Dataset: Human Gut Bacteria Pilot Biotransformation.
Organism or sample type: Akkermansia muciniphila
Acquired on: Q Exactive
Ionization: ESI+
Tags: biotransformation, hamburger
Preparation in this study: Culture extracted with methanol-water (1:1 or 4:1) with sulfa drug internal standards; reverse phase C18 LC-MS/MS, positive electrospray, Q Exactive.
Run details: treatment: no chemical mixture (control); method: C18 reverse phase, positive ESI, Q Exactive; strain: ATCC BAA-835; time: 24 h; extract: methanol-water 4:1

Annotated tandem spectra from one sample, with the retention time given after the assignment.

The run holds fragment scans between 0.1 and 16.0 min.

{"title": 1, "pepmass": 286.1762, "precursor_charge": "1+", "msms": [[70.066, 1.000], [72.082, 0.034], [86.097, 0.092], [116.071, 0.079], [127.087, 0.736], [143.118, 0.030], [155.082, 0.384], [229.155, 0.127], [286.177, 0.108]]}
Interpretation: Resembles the [M+H]+ spectrum of diprotin A (CCC(C)C(N)C(=O)N1CCCC1C(=O)NC(C(=O)O)C(C)CC, m/z 342.2387); the precursor differs by -C4H8. 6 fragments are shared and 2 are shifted. That gives C13H23N3O4 ([M+H]+). The link is tentative. Eluted at 1.5 min.
Peaks:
- 286.177 = C13H24N3O4+ precursor
- 229.155 = C11H21N2O3+ (C2H3NO lost)
- 155.082 = C7H11N2O2+ (C6H13NO2 lost)
- 127.087 = C6H11N2O+ (C7H13NO3 lost)
- 116.071 = C5H10NO2+ (C8H14N2O2 lost)
- 86.097 = C5H12N+
- 72.082 = C4H10N+
- 70.066 = C4H8N+

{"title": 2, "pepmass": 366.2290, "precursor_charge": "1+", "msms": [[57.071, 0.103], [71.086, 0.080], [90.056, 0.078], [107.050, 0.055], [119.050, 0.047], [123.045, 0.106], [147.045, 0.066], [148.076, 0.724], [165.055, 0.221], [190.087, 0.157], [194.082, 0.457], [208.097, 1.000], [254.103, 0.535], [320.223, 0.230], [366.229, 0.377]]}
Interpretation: Ion C20H32NO5+, likely [M+H]+ of C20H31NO5; structure open. Confidence 0.97. Eluted at 8.0 min.
Peaks:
- 366.229 = C20H32NO5+ precursor
- 320.223 = C19H30NO3+ (CH2O2 lost)
- 254.103 = C12H16NO5+ (C8H16 lost)
- 208.097 = C11H14NO3+ (C9H18O2 lost)
- 194.082 = C10H12NO3+ (C10H20O2 lost)
- 190.087 = C11H12NO2+ (C9H20O3 lost)
- 165.055 = C9H9O3+
- 148.076 = C9H10NO+
- 147.045 = C9H7O2+
- 123.045 = C7H7O2+
- 119.050 = C8H7O+
- 107.050 = C7H7O+
- 90.056 = C3H8NO2+
- 71.086 = C5H11+
- 57.071 = C4H9+

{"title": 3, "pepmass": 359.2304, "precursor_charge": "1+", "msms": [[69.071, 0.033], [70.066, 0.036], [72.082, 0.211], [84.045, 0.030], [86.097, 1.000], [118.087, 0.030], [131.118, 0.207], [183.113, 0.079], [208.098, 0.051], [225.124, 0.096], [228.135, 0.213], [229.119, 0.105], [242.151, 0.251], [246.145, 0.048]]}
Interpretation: Ion C16H31N4O5+, likely [M+H]+ of C16H30N4O5; structure open. Confidence 0.99. Eluted at 2.4 min.
Peaks:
- 246.145 = C10H20N3O4+ (C6H11NO lost)
- 242.151 = C11H20N3O3+ (C5H11NO2 lost)
- 229.119 = C10H17N2O4+ (C6H14N2O lost)
- 228.135 = C10H18N3O3+ (C6H13NO2 lost)
- 225.124 = C11H17N2O3+ (C5H14N2O2 lost)
- 183.113 = C9H15N2O2+ (C7H16N2O3 lost)
- 131.118 = C6H15N2O+
- 86.097 = C5H12N+
- 72.082 = C4H10N+
Candidates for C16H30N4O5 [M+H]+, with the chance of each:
- Ile-Gln-Val, CCC(C)C(N)C(=O)NC(CCC(N)=O)C(=O)NC(C(=O)O)C(C)C: 0.19
- Leu-Gln-Val, CC(C)CC(N)C(=O)NC(CCC(N)=O)C(=O)NC(C(=O)O)C(C)C: 0.11
- none of these: 0.70

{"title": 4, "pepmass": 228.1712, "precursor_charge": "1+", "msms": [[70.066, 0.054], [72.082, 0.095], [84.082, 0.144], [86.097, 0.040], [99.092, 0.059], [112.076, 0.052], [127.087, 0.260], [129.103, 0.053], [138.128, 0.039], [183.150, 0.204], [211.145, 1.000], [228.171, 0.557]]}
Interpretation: The ion is C11H22N3O2+. Confidence 0.97. Eluted at 0.9 min.
Peaks:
- 228.171 = C11H22N3O2+ precursor
- 211.145 = C11H19N2O2+ (NH3 lost)
- 183.150 = C10H19N2O+ (CH3NO lost)
- 129.103 = C6H13N2O+ (C5H9NO lost)
- 127.087 = C6H11N2O+ (C5H11NO lost)
- 112.076 = C6H10NO+ (C5H12N2O lost)
- 99.092 = C5H11N2+ (C6H11NO2 lost)
- 86.097 = C5H12N+ (C6H10N2O2 lost)
- 84.082 = C5H10N+ (C6H12N2O2 lost)
- 72.082 = C4H10N+ (C7H12N2O2 lost)
- 70.066 = C4H8N+ (C7H14N2O2 lost)
Candidates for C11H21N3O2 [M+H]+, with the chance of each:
- 3-(4-aminobutyl)-6-propan-2-ylpiperazine-2,5-dione, CC(C)C1NC(=O)C(CCCCN)NC1=O (in silico): 0.10
- none of these: 0.90

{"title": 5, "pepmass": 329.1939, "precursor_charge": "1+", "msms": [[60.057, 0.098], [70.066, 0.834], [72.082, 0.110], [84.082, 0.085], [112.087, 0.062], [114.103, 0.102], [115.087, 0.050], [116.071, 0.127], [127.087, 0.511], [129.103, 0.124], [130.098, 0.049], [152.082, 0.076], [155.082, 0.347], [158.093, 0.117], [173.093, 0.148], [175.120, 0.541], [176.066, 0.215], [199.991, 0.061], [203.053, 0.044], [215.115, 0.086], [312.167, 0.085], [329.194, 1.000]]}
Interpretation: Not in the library, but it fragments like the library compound (CCC(C)C(N)C(=O)N1CCCC1C(=O)NC(CCCN=C(N)N)C(=O)O) offset by -56.0626 = -C4H8. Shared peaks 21, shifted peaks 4. That gives C13H24N6O4 ([M+H]+). The formula is firmer than the structure. Eluted at 0.6 min.
Peaks:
- 329.194 = C13H25N6O4+ precursor
- 312.167 = C13H22N5O4+ (NH3 lost)
- 175.120 = C6H15N4O2+ (C7H10N2O2 lost)
- 173.093 = C7H13N2O3+ (C6H12N4O lost)
- 158.093 = C6H12N3O2+ (C7H13N3O2 lost)
- 155.082 = C7H11N2O2+ (C6H14N4O2 lost)
- 130.098 = C5H12N3O+ (C8H13N3O3 lost)
- 127.087 = C6H11N2O+
- 116.071 = C5H10NO2+
- 115.087 = C5H11N2O+
- 114.103 = C5H12N3+
- 112.087 = C5H10N3+
- 84.082 = C5H10N+
- 72.082 = C4H10N+
- 70.066 = C4H8N+

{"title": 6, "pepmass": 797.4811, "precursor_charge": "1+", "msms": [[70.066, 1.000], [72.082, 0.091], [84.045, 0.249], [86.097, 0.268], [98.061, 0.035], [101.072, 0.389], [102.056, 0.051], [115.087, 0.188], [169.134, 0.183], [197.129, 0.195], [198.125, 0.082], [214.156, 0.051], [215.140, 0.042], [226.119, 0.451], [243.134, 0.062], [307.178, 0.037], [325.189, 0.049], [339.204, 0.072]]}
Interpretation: The ion is C37H65N8O11+. Confidence 0.91. Eluted at 5.6 min.
Peaks:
- 243.134 = C11H19N2O4+
- 226.119 = C10H16N3O3+
- 215.140 = C10H19N2O3+
- 214.156 = C10H20N3O2+
- 198.125 = C9H16N3O2+
- 197.129 = C10H17N2O2+
- 169.134 = C9H17N2O+
- 115.087 = C5H11N2O+
- 102.056 = C4H8NO2+
- 101.072 = C4H9N2O+
- 86.097 = C5H12N+
- 84.045 = C4H6NO+
- 72.082 = C4H10N+
- 70.066 = C4H8N+

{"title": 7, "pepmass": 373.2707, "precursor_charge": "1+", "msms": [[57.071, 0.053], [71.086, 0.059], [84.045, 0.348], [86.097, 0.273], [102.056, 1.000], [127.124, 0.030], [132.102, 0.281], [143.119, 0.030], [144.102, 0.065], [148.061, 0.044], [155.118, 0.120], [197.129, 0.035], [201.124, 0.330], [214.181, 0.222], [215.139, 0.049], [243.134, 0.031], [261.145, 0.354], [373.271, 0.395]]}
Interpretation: Ion C19H37N2O5+, likely [M+H]+ of C19H36N2O5; structure open. Confidence 0.99. Eluted at 7.8 min.
Peaks:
- 373.271 = C19H37N2O5+ precursor
- 261.145 = C11H21N2O5+ (C8H16 lost)
- 214.181 = C12H24NO2+ (C7H13NO3 lost)
- 201.124 = C9H17N2O3+ (C10H20O2 lost)
- 155.118 = C8H15N2O+
- 148.061 = C5H10NO4+
- 144.102 = C7H14NO2+
- 132.102 = C6H14NO2+
- 102.056 = C4H8NO2+
- 86.097 = C5H12N+
- 84.045 = C4H6NO+
- 71.086 = C5H11+
- 57.071 = C4H9+

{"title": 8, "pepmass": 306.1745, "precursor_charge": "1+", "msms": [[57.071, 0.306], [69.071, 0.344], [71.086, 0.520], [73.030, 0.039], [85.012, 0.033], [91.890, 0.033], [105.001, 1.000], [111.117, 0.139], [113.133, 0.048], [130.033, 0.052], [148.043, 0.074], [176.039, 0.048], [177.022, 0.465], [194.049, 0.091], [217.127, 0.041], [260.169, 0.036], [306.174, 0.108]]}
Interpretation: The ion is C14H28NO4S+. Confidence 1.00. Eluted at 7.8 min.
Peaks:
- 306.174 = C14H28NO4S+ precursor
- 217.127 = C11H21O2S+ (C3H7NO2 lost)
- 194.049 = C6H12NO4S+ (C8H16 lost)
- 177.022 = C6H9O4S+ (C8H19N lost)
- 176.039 = C6H10NO3S+ (C8H18O lost)
- 148.043 = C5H10NO2S+ (C9H18O2 lost)
- 130.033 = C5H8NOS+ (C9H20O3 lost)
- 113.133 = C8H17+ (C6H11NO4S lost)
- 111.117 = C8H15+ (C6H13NO4S lost)
- 105.001 = C3H5O2S+
- 71.086 = C5H11+
- 69.071 = C5H9+
- 57.071 = C4H9+

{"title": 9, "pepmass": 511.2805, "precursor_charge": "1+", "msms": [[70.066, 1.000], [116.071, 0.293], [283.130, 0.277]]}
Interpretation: Ion C24H39N4O8+, likely [M+H]+ of C24H38N4O8; structure open. Confidence 0.95. Eluted at 7.2 min.
Peaks:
- 283.130 = C13H19N2O5+
- 116.071 = C5H10NO2+
- 70.066 = C4H8N+

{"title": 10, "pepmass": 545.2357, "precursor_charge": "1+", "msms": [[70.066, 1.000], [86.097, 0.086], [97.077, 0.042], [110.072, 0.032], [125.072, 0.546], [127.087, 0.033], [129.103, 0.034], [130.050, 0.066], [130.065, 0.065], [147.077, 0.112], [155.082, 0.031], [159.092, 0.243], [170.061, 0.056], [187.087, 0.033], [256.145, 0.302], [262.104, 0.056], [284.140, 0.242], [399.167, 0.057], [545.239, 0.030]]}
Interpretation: Ion C25H33N6O8+, likely [M+H]+ of C25H32N6O8; structure open. Class: Polypeptides. Confidence 0.99. Eluted at 2.2 min.
Peaks:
- 545.239 = C25H33N6O8+ precursor
- 399.167 = C20H23N4O5+ (C5H10N2O3 lost)
- 284.140 = C16H18N3O2+
- 262.104 = C9H16N3O6+
- 256.145 = C15H18N3O+
- 170.061 = C11H8NO+
- 159.092 = C10H11N2+
- 147.077 = C5H11N2O3+
- 130.065 = C9H8N+
- 130.050 = C5H8NO3+
- 125.072 = C6H9N2O+
- 97.077 = C5H9N2+
- 86.097 = C5H12N+
- 70.066 = C4H8N+
Candidates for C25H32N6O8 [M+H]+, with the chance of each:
- NC(=O)CCC(NC(=O)C(CC(=O)O)NC(=O)C(Cc1c[nH]c2ccccc12)NC(=O)C1CCCN1)C(=O)O (in silico): 0.22
- none of these: 0.78

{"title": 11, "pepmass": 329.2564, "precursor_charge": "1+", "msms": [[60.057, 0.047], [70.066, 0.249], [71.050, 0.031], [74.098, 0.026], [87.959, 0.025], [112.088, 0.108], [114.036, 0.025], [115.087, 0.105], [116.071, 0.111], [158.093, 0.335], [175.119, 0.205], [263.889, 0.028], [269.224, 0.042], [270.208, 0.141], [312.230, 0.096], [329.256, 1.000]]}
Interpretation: Level 3: C16H32N4O3 | [M+H]+ | C10:0 N-Acyl Arginine or isomer | CCCCCCCCCC(=O)NC(CCCN=C(N)N)C(=O)O. Eluted at 6.9 min.
Peaks:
- 329.256 = C16H33N4O3+ precursor
- 312.230 = C16H30N3O3+ (NH3 lost)
- 270.208 = C15H28NO3+ (CH5N3 lost)
- 269.224 = C15H29N2O2+ (CH4N2O lost)
- 175.119 = C6H15N4O2+ (C10H18O lost)
- 158.093 = C6H12N3O2+ (C10H21NO lost)
- 116.071 = C5H10NO2+
- 115.087 = C5H11N2O+
- 112.088 = C5H10N3+
- 71.050 = C4H7O+
- 70.066 = C4H8N+

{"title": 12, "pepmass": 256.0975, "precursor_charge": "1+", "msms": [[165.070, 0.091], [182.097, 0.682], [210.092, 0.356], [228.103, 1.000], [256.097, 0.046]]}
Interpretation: Ion C15H14NO3+, likely [M+H]+ of C15H13NO3; structure open. Confidence 0.80. Eluted at 6.8 min.
Peaks:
- 256.097 = C15H14NO3+ precursor
- 228.103 = C14H14NO2+ (CO lost)
- 210.092 = C14H12NO+ (CH2O2 lost)
- 182.097 = C13H12N+ (C2H2O3 lost)
- 165.070 = C13H9+ (C2H5NO3 lost)
Candidates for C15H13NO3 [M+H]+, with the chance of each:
- O=Cc1ccc2n1C(Cc1ccccc1)C(=O)OC2: 0.31
- none of these: 0.69

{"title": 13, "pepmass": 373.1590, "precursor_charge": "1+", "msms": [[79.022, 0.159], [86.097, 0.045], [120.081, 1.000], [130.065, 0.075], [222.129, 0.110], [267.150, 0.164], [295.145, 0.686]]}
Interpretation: Ion C20H25N2O3S+; neutral C20H24N2O3S, RDBE 10; structure open. Eluted at 7.0 min.
Peaks:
- 295.145 = C18H19N2O2+ (C2H6OS lost)
- 267.150 = C17H19N2O+ (C3H6O2S lost)
- 222.129 = C16H16N+ (C4H9NO3S lost)
- 130.065 = C9H8N+
- 120.081 = C8H10N+
- 86.097 = C5H12N+
- 79.022 = C2H7OS+

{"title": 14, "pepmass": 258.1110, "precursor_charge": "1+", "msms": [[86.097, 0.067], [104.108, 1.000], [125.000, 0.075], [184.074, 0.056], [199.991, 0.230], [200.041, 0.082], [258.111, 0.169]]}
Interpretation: Putatively Glycero-3-phosphocholine (C8H21NO6P, [M]+): OP(=O)(OCC[N+](C)(C)C)OCC(O)CO. Eluted at 0.6 min.
Peaks:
- 258.111 = C8H21NO6P+ precursor
- 184.074 = C5H15NO4P+ (C3H6O2 lost)
- 125.000 = C2H6O4P+ (C6H15NO2 lost)
- 104.108 = C5H14NO+ (C3H7O5P lost)
- 86.097 = C5H12N+ (C3H9O6P lost)

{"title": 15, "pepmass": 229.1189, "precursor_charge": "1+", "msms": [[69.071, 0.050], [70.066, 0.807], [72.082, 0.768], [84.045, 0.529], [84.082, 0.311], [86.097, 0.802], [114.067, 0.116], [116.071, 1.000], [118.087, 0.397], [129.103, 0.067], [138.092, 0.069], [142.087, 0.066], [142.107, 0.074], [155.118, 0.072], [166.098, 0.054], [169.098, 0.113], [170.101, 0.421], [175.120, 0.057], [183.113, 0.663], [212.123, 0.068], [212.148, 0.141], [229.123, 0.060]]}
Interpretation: Level 3: C10H16N2O4 | [M+H]+ | Pyroglutamylvaline or isomer | C(=O)(O)C(NC(=O)C1CCC(=O)N1)C(C)C. Eluted at 0.7 min.
Peaks:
- 183.113 = C9H15N2O2+ (CH2O2 lost)
- 155.118 = C8H15N2O+ (C2H2O3 lost)
- 138.092 = C8H12NO+ (C2H5NO3 lost)
- 118.087 = C5H12NO2+ (C5H5NO2 lost)
- 116.071 = C5H10NO2+ (C5H7NO2 lost)
- 86.097 = C5H12N+ (C5H5NO4 lost)
- 84.045 = C4H6NO+ (C6H11NO3 lost)
- 72.082 = C4H10N+ (C6H7NO4 lost)
- 70.066 = C4H8N+ (C6H9NO4 lost)
- 69.071 = C5H9+ (C5H8N2O4 lost)

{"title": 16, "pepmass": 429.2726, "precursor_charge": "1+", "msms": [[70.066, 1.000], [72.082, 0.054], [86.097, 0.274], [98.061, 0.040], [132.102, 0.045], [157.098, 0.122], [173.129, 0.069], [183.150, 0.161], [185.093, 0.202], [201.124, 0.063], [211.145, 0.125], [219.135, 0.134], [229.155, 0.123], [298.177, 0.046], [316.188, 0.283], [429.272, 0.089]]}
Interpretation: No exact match. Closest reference: diprotin A, CCC(C)C(N)C(=O)N1CCCC1C(=O)NC(C(=O)O)C(C)CC ([M+H]+ 342.2387), shifted by +87.0320 (+C3H5NO2). 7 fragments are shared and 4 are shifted. So [M+H]+ of C20H36N4O6. Treat the relationship as a lead only. Eluted at 4.4 min.
Peaks:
- 429.272 = C20H37N4O6+ precursor
- 316.188 = C14H26N3O5+ (C6H11NO lost)
- 298.177 = C14H24N3O4+ (C6H13NO2 lost)
- 229.155 = C11H21N2O3+
- 219.135 = C9H19N2O4+
- 211.145 = C11H19N2O2+
- 185.093 = C8H13N2O3+
- 183.150 = C10H19N2O+
- 173.129 = C8H17N2O2+
- 157.098 = C7H13N2O2+
- 132.102 = C6H14NO2+
- 98.061 = C5H8NO+
- 86.097 = C5H12N+
- 72.082 = C4H10N+
- 70.066 = C4H8N+

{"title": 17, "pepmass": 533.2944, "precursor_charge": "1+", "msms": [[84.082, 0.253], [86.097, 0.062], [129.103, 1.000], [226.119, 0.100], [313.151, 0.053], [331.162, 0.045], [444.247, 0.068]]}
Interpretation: Ion C22H41N6O9+, likely [M+H]+ of C22H40N6O9; structure open. Confidence 0.99. Eluted at 0.9 min.
Peaks:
- 444.247 = C19H34N5O7+ (C3H7NO2 lost)
- 331.162 = C13H23N4O6+
- 226.119 = C10H16N3O3+
- 129.103 = C6H13N2O+
- 86.097 = C5H12N+
- 84.082 = C5H10N+

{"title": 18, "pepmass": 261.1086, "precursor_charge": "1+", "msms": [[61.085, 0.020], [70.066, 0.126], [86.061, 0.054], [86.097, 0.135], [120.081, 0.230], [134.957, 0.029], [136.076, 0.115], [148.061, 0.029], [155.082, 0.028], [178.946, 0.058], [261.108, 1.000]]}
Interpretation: C10H17N2O6+ fits the precursor and fragments; [M+H]+ of C10H16N2O6. Structure not assigned. Eluted at 7.7 min.
Peaks:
- 261.108 = C10H17N2O6+ precursor
- 155.082 = C7H11N2O2+ (C3H6O4 lost)
- 148.061 = C5H10NO4+ (C5H7NO2 lost)
- 136.076 = C8H10NO+ (C2H7NO5 lost)
- 120.081 = C8H10N+ (C2H7NO6 lost)
- 86.097 = C5H12N+ (C5H5NO6 lost)
- 86.061 = C4H8NO+ (C6H9NO5 lost)
- 70.066 = C4H8N+ (C6H9NO6 lost)

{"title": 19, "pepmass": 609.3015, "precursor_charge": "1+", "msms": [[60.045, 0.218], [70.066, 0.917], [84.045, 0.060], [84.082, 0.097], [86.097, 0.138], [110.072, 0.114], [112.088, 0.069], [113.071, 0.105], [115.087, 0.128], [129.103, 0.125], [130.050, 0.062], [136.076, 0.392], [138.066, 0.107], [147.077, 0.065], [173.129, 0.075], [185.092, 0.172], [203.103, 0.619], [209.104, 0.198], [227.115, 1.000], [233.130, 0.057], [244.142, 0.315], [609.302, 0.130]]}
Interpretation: The ion is C26H41N8O9+. Another ion of the same compound would help confirm this. Confidence 0.97. Eluted at 1.1 min.
Peaks:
- 609.302 = C26H41N8O9+ precursor
- 244.142 = C9H18N5O3+
- 233.130 = C13H17N2O2+
- 227.115 = C9H15N4O3+
- 209.104 = C9H13N4O2+
- 203.103 = C8H15N2O4+
- 185.092 = C8H13N2O3+
- 173.129 = C8H17N2O2+
- 147.077 = C5H11N2O3+
- 138.066 = C6H8N3O+
- 136.076 = C8H10NO+
- 130.050 = C5H8NO3+
- 129.103 = C6H13N2O+
- 115.087 = C5H11N2O+
- 113.071 = C5H9N2O+
- 112.088 = C5H10N3+
- 110.072 = C5H8N3+
- 86.097 = C5H12N+
- 84.082 = C5H10N+
- 84.045 = C4H6NO+
- 70.066 = C4H8N+
- 60.045 = C2H6NO+

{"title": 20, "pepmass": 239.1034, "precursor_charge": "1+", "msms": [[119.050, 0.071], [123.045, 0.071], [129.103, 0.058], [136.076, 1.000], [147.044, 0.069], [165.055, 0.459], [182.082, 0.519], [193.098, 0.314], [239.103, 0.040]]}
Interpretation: Putatively Gly-Tyr (C11H14N2O4, [M+H]+): NCC(O)=NC(Cc1ccc(O)cc1)C(=O)O. Eluted at 1.0 min.
Peaks:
- 239.103 = C11H15N2O4+ precursor
- 193.098 = C10H13N2O2+ (CH2O2 lost)
- 182.082 = C9H12NO3+ (C2H3NO lost)
- 165.055 = C9H9O3+ (piece *C(Cc1ccc(O)cc1)C(=O)O)
- 147.044 = C9H7O2+ (C2H8N2O2 lost)
- 136.076 = C8H10NO+ tyrosine immonium
- 123.045 = C7H7O2+ (C4H8N2O2 lost)
- 119.050 = C8H7O+ (C3H8N2O3 lost)

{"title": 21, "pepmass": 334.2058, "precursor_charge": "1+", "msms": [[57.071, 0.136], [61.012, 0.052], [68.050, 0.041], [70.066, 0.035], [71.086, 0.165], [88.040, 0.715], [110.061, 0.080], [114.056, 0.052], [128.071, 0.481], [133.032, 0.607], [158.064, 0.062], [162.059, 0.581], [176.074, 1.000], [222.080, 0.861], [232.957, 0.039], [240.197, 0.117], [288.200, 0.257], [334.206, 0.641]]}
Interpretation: Ion C16H32NO4S+, likely [M+H]+ of C16H31NO4S; structure open. Confidence 0.99. Eluted at 8.2 min.
Peaks:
- 334.206 = C16H32NO4S+ precursor
- 288.200 = C15H30NO2S+ (CH2O2 lost)
- 240.197 = C14H26NO2+ (C2H6O2S lost)
- 222.080 = C8H16NO4S+ (C8H16 lost)
- 176.074 = C7H14NO2S+ (C9H18O2 lost)
- 162.059 = C6H12NO2S+ (C10H20O2 lost)
- 158.064 = C7H12NOS+ (C9H20O3 lost)
- 133.032 = C5H9O2S+
- 128.071 = C6H10NO2+
- 114.056 = C5H8NO2+
- 110.061 = C6H8NO+
- 88.040 = C3H6NO2+
- 71.086 = C5H11+
- 68.050 = C4H6N+
- 61.012 = C2H5S+
- 57.071 = C4H9+

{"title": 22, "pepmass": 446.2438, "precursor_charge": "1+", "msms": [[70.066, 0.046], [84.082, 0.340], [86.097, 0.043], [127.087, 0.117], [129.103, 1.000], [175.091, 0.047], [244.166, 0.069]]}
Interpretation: Ion C19H36N5O5S+, likely [M+H]+ of C19H35N5O5S; structure open. Confidence 0.97. Eluted at 0.9 min.
Peaks:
- 244.166 = C11H22N3O3+
- 175.091 = C7H15N2OS+
- 129.103 = C6H13N2O+
- 127.087 = C6H11N2O+
- 86.097 = C5H12N+
- 84.082 = C5H10N+
- 70.066 = C4H8N+
Candidates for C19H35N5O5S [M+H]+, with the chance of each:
- CSCCC(NC(=O)C(C)N)C(=O)NC(CCCCN)C(=O)N1CCCC1C(=O)O (in silico): 0.13
- none of these: 0.87

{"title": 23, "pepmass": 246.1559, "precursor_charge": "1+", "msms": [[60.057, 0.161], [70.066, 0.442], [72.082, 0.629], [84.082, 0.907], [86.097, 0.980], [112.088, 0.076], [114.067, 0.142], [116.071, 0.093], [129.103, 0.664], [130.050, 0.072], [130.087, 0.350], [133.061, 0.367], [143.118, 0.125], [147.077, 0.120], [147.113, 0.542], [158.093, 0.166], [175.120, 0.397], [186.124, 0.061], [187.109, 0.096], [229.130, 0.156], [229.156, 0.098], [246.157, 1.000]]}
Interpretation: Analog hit: isoleucylarginine | CCC(C)C(N)C(=O)NC(CCCN=C(N)N)C(=O)O | [M+H]+ | delta -42.0470 | -C3H6. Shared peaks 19, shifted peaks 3. Formula C9H19N5O3, [M+H]+. The formula is firmer than the structure. Eluted at 0.6 min.
Peaks:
- 246.157 = C9H20N5O3+ precursor
- 229.130 = C9H17N4O3+ (NH3 lost)
- 187.109 = C8H15N2O3+ (CH5N3 lost)
- 186.124 = C8H16N3O2+ (CH4N2O lost)
- 175.120 = C6H15N4O2+ (C3H5NO lost)
- 158.093 = C6H12N3O2+ (C3H8N2O lost)
- 147.113 = C6H15N2O2+ (C3H5N3O lost)
- 143.118 = C7H15N2O+ (C2H5N3O2 lost)
- 130.087 = C6H12NO2+ (C3H8N4O lost)
- 129.103 = C6H13N2O+ (C3H7N3O2 lost)
- 116.071 = C5H10NO2+ (C4H10N4O lost)
- 114.067 = C4H8N3O+ (C5H12N2O2 lost)
- 112.088 = C5H10N3+ (C4H10N2O3 lost)
- 86.097 = C5H12N+ (C4H8N4O3 lost)
- 84.082 = C5H10N+ (C4H10N4O3 lost)
- 72.082 = C4H10N+ (C5H10N4O3 lost)
- 70.066 = C4H8N+ (C5H12N4O3 lost)

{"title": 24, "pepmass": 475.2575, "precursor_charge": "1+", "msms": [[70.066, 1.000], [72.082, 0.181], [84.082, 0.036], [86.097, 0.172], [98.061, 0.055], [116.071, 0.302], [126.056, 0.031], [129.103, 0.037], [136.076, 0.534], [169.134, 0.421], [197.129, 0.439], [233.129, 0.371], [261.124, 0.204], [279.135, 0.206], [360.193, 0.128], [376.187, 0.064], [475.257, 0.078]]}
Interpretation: Ion C24H35N4O6+, likely [M+H]+ of C24H34N4O6; structure open. Class: Polypeptides. Confidence 0.95. Eluted at 3.7 min.
Peaks:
- 475.257 = C24H35N4O6+ precursor
- 376.187 = C19H26N3O5+ (C5H9NO lost)
- 360.193 = C19H26N3O4+ (C5H9NO2 lost)
- 279.135 = C14H19N2O4+ (C10H16N2O2 lost)
- 261.124 = C14H17N2O3+
- 233.129 = C13H17N2O2+
- 197.129 = C10H17N2O2+
- 169.134 = C9H17N2O+
- 136.076 = C8H10NO+
- 116.071 = C5H10NO2+
- 98.061 = C5H8NO+
- 86.097 = C5H12N+
- 72.082 = C4H10N+
- 70.066 = C4H8N+
Candidates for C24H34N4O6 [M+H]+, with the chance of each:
- CC(C)C(N)C(=O)N1CCCC1C(=O)NC(Cc1ccc(O)cc1)C(=O)N1CCCC1C(=O)O (in silico): 0.19
- none of these: 0.81

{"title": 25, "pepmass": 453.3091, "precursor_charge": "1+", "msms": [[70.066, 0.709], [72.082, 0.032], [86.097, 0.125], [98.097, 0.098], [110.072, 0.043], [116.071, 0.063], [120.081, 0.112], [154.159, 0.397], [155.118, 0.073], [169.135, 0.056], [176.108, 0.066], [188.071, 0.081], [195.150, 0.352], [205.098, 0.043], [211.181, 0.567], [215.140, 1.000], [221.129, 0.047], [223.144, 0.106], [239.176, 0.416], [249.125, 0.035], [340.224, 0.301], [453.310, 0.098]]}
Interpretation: Ion C23H41N4O5+, likely [M+H]+ of C23H40N4O5; structure open. Confidence 0.93. Eluted at 5.2 min.
Peaks:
- 453.310 = C23H41N4O5+ precursor
- 340.224 = C17H30N3O4+ (C6H11NO lost)
- 239.176 = C13H23N2O2+
- 223.144 = C12H19N2O2+
- 221.129 = C12H17N2O2+
- 215.140 = C10H19N2O3+
- 211.181 = C12H23N2O+
- 205.098 = C11H13N2O2+
- 195.150 = C11H19N2O+
- 188.071 = C11H10NO2+
- 176.108 = C11H14NO+
- 169.135 = C9H17N2O+
- 155.118 = C8H15N2O+
- 154.159 = C10H20N+
- 120.081 = C8H10N+
- 116.071 = C5H10NO2+
- 110.072 = C5H8N3+
- 98.097 = C6H12N+
- 86.097 = C5H12N+
- 70.066 = C4H8N+
